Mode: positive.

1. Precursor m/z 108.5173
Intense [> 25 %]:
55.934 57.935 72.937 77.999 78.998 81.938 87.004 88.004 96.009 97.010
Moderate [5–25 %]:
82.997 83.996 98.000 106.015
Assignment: No annotation. It comes off at 5.3 min.

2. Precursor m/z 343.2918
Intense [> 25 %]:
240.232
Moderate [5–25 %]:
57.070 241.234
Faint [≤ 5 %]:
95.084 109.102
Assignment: The ion is C19H39N2O3+. Likely class: Carboxylic acids and derivatives. It comes off at 6.9 min.
Peak assignments: 57.070: C4H9+; 240.232: C15H30NO+

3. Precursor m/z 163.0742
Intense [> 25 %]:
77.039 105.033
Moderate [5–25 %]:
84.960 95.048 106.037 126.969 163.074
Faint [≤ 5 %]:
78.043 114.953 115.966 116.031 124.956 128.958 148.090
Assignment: The ion is C10H11O2+. May be an in-source fragment. It comes off at 8.4 min.
Peak assignments: 77.039: C6H5+; 95.048: C6H7O+; 105.033: C7H5O+; 163.074: C10H11O2+ (precursor)

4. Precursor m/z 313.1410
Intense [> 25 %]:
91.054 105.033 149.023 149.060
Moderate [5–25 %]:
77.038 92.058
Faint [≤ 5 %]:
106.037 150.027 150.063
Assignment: The ion is C19H21O4+. It comes off at 8.6 min.
Peak assignments: 77.038: C6H5+; 91.054: C7H7+; 105.033: C7H5O+; 149.023: C8H5O3+; 149.060: C9H9O2+

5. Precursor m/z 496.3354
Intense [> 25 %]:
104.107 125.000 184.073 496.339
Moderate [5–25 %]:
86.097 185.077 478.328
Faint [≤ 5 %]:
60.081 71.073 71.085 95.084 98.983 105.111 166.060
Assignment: lysophosphatidylcholine; LPC 16:0; C24H50NO7P; [M+H]+. Branching and the place of the chain on the backbone are not determined. It comes off at 8.7 min.
Peak assignments: 60.081: C3H10N+; 86.097: C5H12N+; 104.107: C5H14NO+; 125.000: C2H6O4P+; 184.073: C5H15NO4P+; 478.328: C24H49NO6P+; 496.339: C24H51NO7P+ (precursor)

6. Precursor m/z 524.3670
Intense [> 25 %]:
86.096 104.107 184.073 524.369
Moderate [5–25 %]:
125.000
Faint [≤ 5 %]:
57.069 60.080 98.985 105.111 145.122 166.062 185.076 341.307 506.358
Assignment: [M+H]+ of LPC 18:0, C26H54NO7P (rule-based lipid annotation). Branching and the place of the chain on the backbone are not determined. It comes off at 9.4 min.
Peak assignments: 60.080: C3H10N+; 86.096: C5H12N+; 104.107: C5H14NO+; 125.000: C2H6O4P+; 166.062: C5H13NO3P+; 184.073: C5H15NO4P+; 524.369: C26H55NO7P+ (precursor)

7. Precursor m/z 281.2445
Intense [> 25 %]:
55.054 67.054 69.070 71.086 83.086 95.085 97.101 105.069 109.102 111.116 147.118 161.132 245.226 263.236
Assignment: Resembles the [M+H-H2O]+ spectrum of 16-hydroxypalmitic acid (O=C(O)CCCCCCCCCCCCCCCO, m/z 255.2319); the precursor differs by +C2H2. Ion formula C18H33O2+. Reads as C2H2 more (two carbons and a double bond). The link is tentative. It comes off at 10.1 min.
Peak assignments: 55.054: C4H7+; 67.054: C5H7+; 69.070: C5H9+; 71.086: C5H11+; 83.086: C6H11+; 95.085: C7H11+; 97.101: C7H13+; 105.069: C8H9+; 109.102: C8H13+; 111.116: C8H15+; 245.226: C18H29+; 263.236: C18H31O+

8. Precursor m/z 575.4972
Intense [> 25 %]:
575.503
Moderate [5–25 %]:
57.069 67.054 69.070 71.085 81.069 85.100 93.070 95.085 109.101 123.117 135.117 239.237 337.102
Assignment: C37H67O4+; most likely C37H68O5 as [M+H-H2O]+. No structure assigned. Likely class: Glycerolipids. It comes off at 10.3 min.
Peak assignments: 57.069: C4H9+; 67.054: C5H7+; 69.070: C5H9+; 71.085: C5H11+; 81.069: C6H9+; 85.100: C6H13+; 93.070: C7H9+; 95.085: C7H11+; 109.101: C8H13+; 123.117: C9H15+; 135.117: C10H15+; 239.237: C16H31O+; 575.503: C37H67O4+ (precursor)

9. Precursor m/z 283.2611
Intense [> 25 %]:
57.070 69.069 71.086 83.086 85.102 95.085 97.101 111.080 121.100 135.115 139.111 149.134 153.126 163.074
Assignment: The ion is C18H35O2+. It comes off at 10.5 min.
Peak assignments: 57.070: C4H9+; 69.069: C5H9+; 71.086: C5H11+; 83.086: C6H11+; 95.085: C7H11+; 97.101: C7H13+; 111.080: C7H11O+; 121.100: C9H13+; 139.111: C9H15O+

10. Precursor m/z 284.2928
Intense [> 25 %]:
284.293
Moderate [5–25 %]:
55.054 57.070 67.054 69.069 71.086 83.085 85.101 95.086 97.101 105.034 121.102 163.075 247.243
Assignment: The ion is C18H38NO+. It comes off at 10.6 min.
Peak assignments: 55.054: C4H7+; 57.070: C4H9+; 67.054: C5H7+; 69.069: C5H9+; 71.086: C5H11+; 83.085: C6H11+; 85.101: C6H13+; 95.086: C7H11+; 97.101: C7H13+; 121.102: C9H13+; 284.293: C18H38NO+ (precursor)

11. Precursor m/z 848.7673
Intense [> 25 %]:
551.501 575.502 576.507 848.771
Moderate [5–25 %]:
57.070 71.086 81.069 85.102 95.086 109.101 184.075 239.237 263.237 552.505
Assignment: Level 3: TG 50:2 | C53H98O6 | [M+NH4]+. It comes off at 10.6 min.
Peak assignments: 57.070: C4H9+; 71.086: C5H11+; 81.069: C6H9+; 85.102: C6H13+; 95.086: C7H11+; 109.101: C8H13+; 239.237: C16H31O+; 263.237: C18H31O+; 551.501: C35H67O4+; 575.502: C37H67O4+; 848.771: C53H102NO6+ (precursor)

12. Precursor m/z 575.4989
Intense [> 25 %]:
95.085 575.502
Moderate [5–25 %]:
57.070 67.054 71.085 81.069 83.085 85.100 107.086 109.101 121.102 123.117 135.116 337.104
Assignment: C37H67O4+; most likely C37H68O5 as [M+H-H2O]+. No structure assigned. Likely class: Glycerolipids. It comes off at 10.9 min.
Peak assignments: 57.070: C4H9+; 67.054: C5H7+; 71.085: C5H11+; 81.069: C6H9+; 83.085: C6H11+; 85.100: C6H13+; 95.085: C7H11+; 107.086: C8H11+; 109.101: C8H13+; 121.102: C9H13+; 123.117: C9H15+; 135.116: C10H15+; 575.502: C37H67O4+ (precursor)

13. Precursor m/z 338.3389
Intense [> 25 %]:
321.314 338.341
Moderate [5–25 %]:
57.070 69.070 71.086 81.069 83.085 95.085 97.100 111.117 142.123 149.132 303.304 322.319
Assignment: C22H44NO+; most likely C22H43NO as [M+H]+. No structure assigned. Likely class: Fatty Acyls. It comes off at 11.2 min.
Peak assignments: 57.070: C4H9+; 69.070: C5H9+; 71.086: C5H11+; 81.069: C6H9+; 83.085: C6H11+; 95.085: C7H11+; 97.100: C7H13+; 111.117: C8H15+; 142.123: C8H16NO+; 149.132: C11H17+; 303.304: C22H39+; 321.314: C22H41O+; 338.341: C22H44NO+ (precursor)

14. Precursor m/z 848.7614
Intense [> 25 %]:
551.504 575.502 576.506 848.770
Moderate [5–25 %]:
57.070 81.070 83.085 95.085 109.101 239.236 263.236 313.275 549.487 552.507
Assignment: Lipid: TG 50:2 (C53H98O6, [M+NH4]+). Sum composition; the individual chains are not resolved. It comes off at 14.6 min.
Peak assignments: 57.070: C4H9+; 81.070: C6H9+; 83.085: C6H11+; 95.085: C7H11+; 109.101: C8H13+; 239.236: C16H31O+; 263.236: C18H31O+; 549.487: C35H65O4+; 551.504: C35H67O4+; 575.502: C37H67O4+; 848.770: C53H102NO6+ (precursor)

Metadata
Sample origin: Mus musculus
Acquired on: impact II
This injection: material: white adipose tissue; method: reversed-phase C18, positive mode, Impact II QTOF
Data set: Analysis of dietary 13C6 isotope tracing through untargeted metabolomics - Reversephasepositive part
